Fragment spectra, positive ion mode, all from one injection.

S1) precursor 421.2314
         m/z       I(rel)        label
     146.981          470 C2H5NaO4P+
     203.043          130 C6H13NaO4P+
     221.054          197 C6H15NaO5P+
     321.142          754 C12H27NaO6P+
     322.145          103
     421.230          999  precursor
Best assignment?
Ion C18H39NaO7P+, likely [M+Na]+ of C18H39O7P; structure open. Eluted at 573 s.
Ranked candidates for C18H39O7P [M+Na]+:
  17% Tri(butoxyethyl)phosphate, CCCCOCCOP(=O)(OCCOCCCC)OCCOCCCC
  83% not listed

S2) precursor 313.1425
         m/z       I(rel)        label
      71.085           84     C5H11+
      81.069           92      C6H9+
      83.085          128     C6H11+
      85.101           77     C6H13+
      91.053          999      C7H7+
      95.012           78    C5H3O2+
      95.085          132     C7H11+
      97.101           75     C7H13+
     101.059           74    C5H9O2+
     109.100          135     C8H13+
     119.085           87     C9H11+
     121.100          105     C9H13+
     133.101          124    C10H13+
     149.022          708    C8H5O3+
     157.101           93    C12H13+
     175.074           85  C11H11O2+
     197.132           86    C15H17+
     218.129          201 C14H18O2+•
     225.127          104
     229.084          152 C14H13O3+ (loss of C5H8O)
     239.142          101 C17H19O+ (loss of C2H2O3)
     253.120           85 C17H17O2+ (loss of C2H4O2)
     253.158          129
     257.114          153
     257.152          246 C17H21O2+ (loss of C2O2)
     267.135           86
     267.174           90
     268.263           76
     277.157          122
     277.250           73
     281.151          145
     281.187           93
     285.148          172 C18H21O3+ (loss of CO)
     292.999           74
     295.168          171
     313.145          450  precursor
Annotation?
Composition C19H21O4+; not identified further. Eluted at 580 s.

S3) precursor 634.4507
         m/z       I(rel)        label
      71.085          155 C5H11+ (*CCCCC)
      85.101          115 C6H13+ (*CCCCCC)
      87.043          113    C4H7O2+
      89.059          956 C4H9O2+ (*CCOCCO)
     121.064          333     C8H9O+
     131.070           47   C6H11O3+
     133.085          999 C6H13O3+ (*CCOCCOCCO)
     135.080          308    C9H11O+
     147.080          198   C10H11O+
     149.095          202   C10H13O+
     163.111          145   C11H15O+
     165.090          254  C10H13O2+
     177.111          203 C8H17O4+ (*CCOCCOCCOCCO)
     191.106           48  C12H15O2+
     193.122           52  C12H17O2+
     209.116          125  C12H17O3+
     247.204          295 C17H27O+ (*CCOc1ccc(CCCCCCCCC)cc1)
     273.220           44   C19H29O+
     291.230          714 C19H31O2+ (*CCOCCOc1ccc(CCCCCCCCC)cc1)
Best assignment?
[M+NH4]+ of Nonoxynol-9 (C33H60O10); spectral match. CCCCCCCCCc1ccc(OCCOCCOCCOCCOCCOCCOCCOCCOCCO)cc1. Eluted at 599 s.

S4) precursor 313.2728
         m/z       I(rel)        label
      57.033           10     C3H5O+
      57.069           39      C4H9+
      67.053           11      C5H7+
      69.069           16      C5H9+
      71.085           59     C5H11+
      81.069           42      C6H9+
      83.085           40     C6H11+
      85.100           62     C6H13+
      89.059           11
      95.085           72     C7H11+
      97.100           24     C7H13+
     101.059            6    C5H9O2+
     103.075           10   C5H11O2+
     109.100           52     C8H13+
     111.116           11     C8H15+
     119.085            5     C9H11+
     121.100            5     C9H13+
     123.116           34     C9H15+
     133.100            5    C10H13+
     137.131           11    C10H17+
     151.147            7    C11H19+
     165.164            5
     200.961            6
     221.225            8 C16H29+ (loss of C3H8O3)
     237.223            5
     239.140            6
     239.236           30 C16H31O+ (loss of C3H6O2)
     253.158            7
     257.246           62 C16H33O2+ (loss of C3H4O)
     267.174            7
     271.168            7
     281.155            7
     281.190            7
     295.168            8
     295.205            5
     313.272          999  precursor
Best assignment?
Composition C19H37O3+; not identified further. Likely class: Glycerolipids. Eluted at 601 s.

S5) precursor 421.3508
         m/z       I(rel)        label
      57.069          154      C4H9+
      71.085          322     C5H11+
      85.100          290     C6H13+
      89.059          999
     133.085          806
     134.088           43
     151.096           90   C6H15O4+
     177.111          123
     195.122           64   C8H19O5+
     239.148          188  C10H23O6+
What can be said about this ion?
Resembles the [M+H]+ spectrum of Laureth-5 (CCCCCCCCCCCCOCCOCCOCCOCCOCCO, m/z 407.3367); the precursor differs by +CH2. Likely C23H48O6, observed as [M+H]+. Probably one more CH2 (methylated form or homolog); the site is not known. The formula is firmer than the structure. Eluted at 610 s.

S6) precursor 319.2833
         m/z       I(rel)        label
      57.070          122      C4H9+
      71.085          165     C5H11+
      81.070           42
      85.100          197     C6H13+
      89.059          999
      95.085           64
     107.070          109   C4H11O3+
     109.101           61
     121.101           54
     123.117           50
     130.086           52
     133.085          258
     135.116           73
     137.132           44
     149.133           43
     151.095          343   C6H15O4+
     175.148           45
     187.111           40
     273.149           41
     287.201           49
     301.215           73
What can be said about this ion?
Tentative: Triethylene Glycol Monododecyl Ether (C18H38O4, [M+H]+), CCCCCCCCCCCCOCCOCCOCCO, or a close isomer. Branching and double-bond position are not determined by this spectrum. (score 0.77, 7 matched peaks). Eluted at 611 s.

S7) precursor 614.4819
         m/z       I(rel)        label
      57.069           94      C4H9+
      71.085          184     C5H11+
      85.100          169     C6H13+
      87.043           85    C4H7O2+
      89.059          865    C4H9O2+
      90.062           47
     117.090           57   C6H13O2+
     133.085          976   C6H13O3+
     134.089           56
     177.111          238   C8H17O4+
     227.199          999  C14H27O2+
     228.202          138
Which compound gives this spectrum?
Ion C31H68NO10+, likely [M+NH4]+ of C31H64O10; structure open. Eluted at 613 s.
Ranked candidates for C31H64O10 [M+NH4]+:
  25% CCCCCCCCCCCCCOCCOCCOCCOCCOCCOCCOCCOCCOCCO
  7% CC(C)CCCCCCCCCCOCCOCCOCCOCCOCCOCCOCCOCCOCCO
  68% not listed

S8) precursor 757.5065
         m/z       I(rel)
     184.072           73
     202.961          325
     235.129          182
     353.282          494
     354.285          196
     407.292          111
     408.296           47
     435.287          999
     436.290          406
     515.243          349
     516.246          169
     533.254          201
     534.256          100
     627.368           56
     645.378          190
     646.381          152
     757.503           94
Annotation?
No confident match or formula. Eluted at 627 s.

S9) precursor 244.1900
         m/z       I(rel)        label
      69.069           68      C5H9+
      81.069          155      C6H9+
      83.085          245     C6H11+
      93.069           55      C7H9+
      95.085           87     C7H11+
      97.064           57     C6H9O+
      97.100          338     C7H13+
     107.085          117     C8H11+
     109.101           42     C8H13+
     111.079           99    C7H11O+
     111.116           83     C8H15+
     121.100          152     C9H13+
     123.116           44     C9H15+
     125.095           50    C8H13O+
     163.147          999 C12H19+ (loss of CH7NO3)
     181.157          935 C12H21O+ (loss of CH5NO2)
     198.184          133 C12H24NO+ (loss of CH2O2)
     209.152          114 C13H21O2+ (loss of H2O + NH3)
     220.030           56
     225.033          104
     227.164           92 C13H23O3+ (loss of NH3)
     229.099          115
     239.047           50
Identity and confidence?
Composition C13H26NO3+; not identified further. Eluted at 648 s.

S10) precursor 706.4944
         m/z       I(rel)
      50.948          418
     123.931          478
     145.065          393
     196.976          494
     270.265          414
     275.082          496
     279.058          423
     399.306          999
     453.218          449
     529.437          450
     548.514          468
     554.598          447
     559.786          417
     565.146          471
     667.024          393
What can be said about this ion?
Unknown. Eluted at 667 s.

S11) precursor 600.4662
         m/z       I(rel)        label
      57.069           91      C4H9+
      71.085          171     C5H11+
      73.064           51     C4H9O+
      85.100          165     C6H13+
      87.043           63    C4H7O2+
      89.059          999    C4H9O2+
     117.090           84   C6H13O2+
     133.085          820   C6H13O3+
     177.111          230   C8H17O4+
     257.246           40  C16H33O2+
What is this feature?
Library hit: Polidocanol; C30H62O10; [M+NH4]+; CCCCCCCCCCCCOCCOCCOCCOCCOCCOCCOCCOCCOCCO. Branching and double-bond position are not determined by this spectrum. Eluted at 669 s.

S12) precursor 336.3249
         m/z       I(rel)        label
      69.069           81      C5H9+
      81.069          109      C6H9+
      83.085          151     C6H11+
      95.085          203     C7H11+
      97.100          127     C7H13+
     100.075           58   C5H10NO+
     107.085           72     C8H11+
     109.100          191     C8H13+
     111.080           62    C7H11O+
     111.116          116     C8H15+
     114.090           80   C6H12NO+
     121.100          142     C9H13+
     123.116          145     C9H15+
     125.095           55    C8H13O+
     125.132           52     C9H17+
     128.106           83   C7H14NO+
     133.100           65    C10H13+
     135.116           94    C10H15+
     137.132           80    C10H17+
     142.122           72   C8H16NO+
     147.116           63    C11H15+
     149.131           88    C11H17+
     151.147           50    C11H19+
     156.137           57   C9H18NO+
     161.132           79    C12H17+
     175.147           81    C13H19+
     184.169           49  C11H22NO+
     189.163           73
     205.194           66    C15H25+
     212.201           67
     240.230           64 C15H30NO+ (loss of C7H12)
     254.247           54 C16H32NO+ (loss of C6H10)
     275.272           52 C20H35+ (loss of C2H7NO)
     301.287          476 C22H37+ (loss of H2O + NH3)
     319.298          999 C22H39O+ (loss of NH3)
     336.324          649  precursor
What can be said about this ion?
Composition C22H42NO+; not identified further. Eluted at 671 s.

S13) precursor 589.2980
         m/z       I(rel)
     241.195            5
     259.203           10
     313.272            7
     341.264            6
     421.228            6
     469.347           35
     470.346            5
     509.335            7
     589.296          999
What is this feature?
Not annotated. Eluted at 689 s.

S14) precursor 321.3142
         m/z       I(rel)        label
      57.069           18      C4H9+
      67.054           15      C5H7+
      69.069           63      C5H9+
      71.085           23     C5H11+
      81.069           75      C6H9+
      83.085          125     C6H11+
      85.100           22     C6H13+
      95.085          109     C7H11+
      97.064           21     C6H9O+
      97.100          148     C7H13+
      99.080           14    C6H11O+
     107.085           16     C8H11+
     109.100          107     C8H13+
     111.080           33    C7H11O+
     111.116           98     C8H15+
     121.100           47     C9H13+
     123.116           69     C9H15+
     125.095           19    C8H13O+
     125.132           30     C9H17+
     135.116           66    C10H15+
     137.132           38    C10H17+
     139.111           15    C9H15O+
     149.131           54    C11H17+
     151.147           21    C11H19+
     163.147           33    C12H19+
     165.163           13    C12H21+
     177.163           22    C13H21+
     191.179           19    C14H23+
     205.193           12    C15H25+
     219.209           17    C16H27+
     221.225           12    C16H29+
     223.204           12
     233.226           13 C17H29+ (loss of C5H12O)
     247.241           12 C18H31+ (loss of C4H10O)
     303.303          235 C22H39+ (loss of H2O)
     321.313          999  precursor
Best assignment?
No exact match. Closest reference: FA 18:1 ([M+H-H2O]+ 265.2526), shifted by +56.0626 (+C4H8). That gives C22H41O+. Probably C4H8 more (longer chain); the site is not known. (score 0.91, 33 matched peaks). Eluted at 693 s.

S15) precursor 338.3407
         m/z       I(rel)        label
      69.069           92      C5H9+
      71.085           74     C5H11+
      81.069          105      C6H9+
      83.085          200     C6H11+
      85.100           60     C6H13+
      95.085          153     C7H11+
      97.064           62     C6H9O+
      97.100          258     C7H13+
     100.075          100   C5H10NO+
     109.100          138     C8H13+
     111.080           84    C7H11O+
     111.116          197     C8H15+
     114.090          163   C6H12NO+
     121.100          116     C9H13+
     123.116          101     C9H15+
     125.095           83    C8H13O+
     125.131           82     C9H17+
     128.106          146   C7H14NO+
     135.116          210    C10H15+
     139.111           80    C9H15O+
     142.122          102   C8H16NO+
     149.132          172    C11H17+
     153.126           63   C10H17O+
     156.137           86   C9H18NO+
     163.147          114    C12H19+
     170.153           65  C10H20NO+
     177.163           89    C13H21+
     184.168           66  C11H22NO+
     191.178           57
     198.184           62  C12H24NO+
     212.199           62  C13H26NO+
     226.215           64  C14H28NO+
     254.246           59
     303.303          442 C22H39+ (loss of H2O + NH3)
     321.313          419 C22H41O+ (loss of NH3)
     338.340          999  precursor
What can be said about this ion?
C22H43NO, seen as [M+H]+: FA 22:1 amide. Double-bond position and branching are not determined. Eluted at 694 s.

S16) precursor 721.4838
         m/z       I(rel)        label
     125.095           50    C8H13O+
     203.127          104  C10H19O4+
     225.108          490 C10H18NaO4+
     397.272          411
     398.276           43
     443.262           44  C23H39O8+
     465.243          599 C23H38NaO8+
     466.246          109
     469.274           95 C23H42NaO8+
     497.380          117  C29H53O6+
     519.362          999 C29H52NaO6+
     520.365          210
     721.481          737  precursor
Best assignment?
Ion C39H70NaO10+, likely [M+Na]+ of C39H70O10; structure open. Eluted at 727 s.
Ranked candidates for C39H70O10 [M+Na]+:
  16% CCCCCCCCCCCCCCCC(=O)OCC(COC(=O)CCCCCCCC(=O)OC)OC(=O)CCCCCCCC(=O)OC (in silico)
  5% CCCCCCCCCCCCCCCC(=O)OC(COC(=O)CCCCCCCC(=O)OC)COC(=O)CCCCCCCC(=O)OC (in silico)
  79% not listed

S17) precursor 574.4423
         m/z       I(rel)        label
     334.233          304 C18H33NNaO3+
     335.236           55
     348.249           16 C19H35NNaO3+
     574.440          999  precursor
Which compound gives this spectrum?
Ion C33H61NNaO5+, likely [M+Na]+ of C33H61NO5; structure open. Eluted at 755 s.
Ranked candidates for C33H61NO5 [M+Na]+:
  24% CC(C)CCCCCCCC=CCCC(=O)OC(CCCCCCCCCCC(C)C)CC(=O)NCC(=O)O
  13% 2-[8-[(Z)-pentadec-9-enoyl]oxyhexadecanoylamino]acetic acid, CCCCCC=CCCCCCCCC(=O)OC(CCCCCCCC)CCCCCCC(=O)NCC(=O)O
  63% not listed

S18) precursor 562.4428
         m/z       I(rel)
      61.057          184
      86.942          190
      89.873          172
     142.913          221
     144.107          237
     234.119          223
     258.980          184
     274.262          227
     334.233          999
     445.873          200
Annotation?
No annotation. Eluted at 780 s.

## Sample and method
Source given for the study: environmental samples
Mass spectrometer: LTQ Orbitrap Elite
Study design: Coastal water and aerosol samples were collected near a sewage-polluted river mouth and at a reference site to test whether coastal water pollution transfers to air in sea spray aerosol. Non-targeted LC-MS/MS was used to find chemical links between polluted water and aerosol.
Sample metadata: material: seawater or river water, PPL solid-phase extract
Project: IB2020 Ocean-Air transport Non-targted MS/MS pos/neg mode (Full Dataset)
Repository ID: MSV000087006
